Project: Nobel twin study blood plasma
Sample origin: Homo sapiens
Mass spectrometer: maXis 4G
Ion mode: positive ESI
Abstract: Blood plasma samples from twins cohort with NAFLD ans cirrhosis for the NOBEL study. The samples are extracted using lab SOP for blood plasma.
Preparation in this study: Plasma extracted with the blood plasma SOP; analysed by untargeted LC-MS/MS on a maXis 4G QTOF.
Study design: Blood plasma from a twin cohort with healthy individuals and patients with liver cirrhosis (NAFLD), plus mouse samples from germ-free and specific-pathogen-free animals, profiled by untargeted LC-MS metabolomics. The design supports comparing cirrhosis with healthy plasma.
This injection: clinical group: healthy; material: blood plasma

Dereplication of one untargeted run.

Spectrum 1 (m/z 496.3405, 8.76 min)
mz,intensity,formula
86.097,4,C5H12N+
104.107,32,C5H14NO+
105.110,3,
125.000,7,C2H6O4P+
184.073,82,C5H15NO4P+
185.076,3,
313.275,3,
339.290,2,
419.255,2,
475.215,3,
478.326,6,
479.332,2,
494.366,3,
496.341,100,precursor
ID: Fragments are those of a lysophosphatidylcholine. Mass fits LPC 16:0, C24H50NO7P, as [M+H]+.

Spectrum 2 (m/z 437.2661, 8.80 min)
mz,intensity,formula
83.085,8,C6H11+
95.086,9,C7H11+
98.984,20,H4O4P+
121.100,8,C9H13+
135.116,10,C10H15+
155.010,94,C3H8O5P+
173.021,7,C3H10O6P+
247.243,10,
265.252,54,C18H33O+ loss of C3H9O6P
266.254,10,
339.289,100,C21H39O3+ loss of H3PO4
340.292,18,
419.256,48,
420.261,8,
ID: Level 3: C21H41O7P | [M+H]+ | LPA 18:1 or isomer. Belongs to lysophosphatidic acid.

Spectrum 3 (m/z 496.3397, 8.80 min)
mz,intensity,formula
86.099,6,
104.106,38,C5H14NO+
124.998,14,
155.009,10,
184.073,100,C5H15NO4P+
185.078,8,
216.061,5,
265.253,6,
339.287,10,
419.255,16,C21H40O6P+ loss of C3H11NO
457.209,4,
475.210,16,
478.335,5,
496.339,79,precursor
ID: LPC 16:0, C24H50NO7P, [M+H]+; lysophosphatidylcholine by its class-specific fragments. Branching and the place of the chain on the backbone are not determined.

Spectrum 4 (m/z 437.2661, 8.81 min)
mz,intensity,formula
95.085,8,C7H11+
97.101,7,C7H13+
98.984,24,H4O4P+
121.100,10,C9H13+
135.116,9,C10H15+
155.010,97,C3H8O5P+
173.021,10,C3H10O6P+
247.242,8,C18H31+ loss of C3H11O7P
265.253,57,
266.257,8,
339.289,100,C21H39O3+ loss of H3PO4
340.293,18,
419.257,45,
420.257,7,
ID: C21H42O7P+; most likely C21H41O7P as [M+H]+. No structure assigned. Class: Glycerophospholipids. Estimated probability 0.98.

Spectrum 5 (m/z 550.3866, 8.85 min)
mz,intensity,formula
86.095,5,C5H12N+
104.107,34,C5H14NO+
124.999,11,C2H6O4P+
184.073,100,C5H15NO4P+
185.077,6,
186.077,2,
367.321,2,
532.377,6,C28H55NO6P+ loss of H2O
533.379,2,
547.355,2,
550.387,79,precursor
ID: Level 3: LPC 20:1 | C28H56NO7P | [M+H]+.
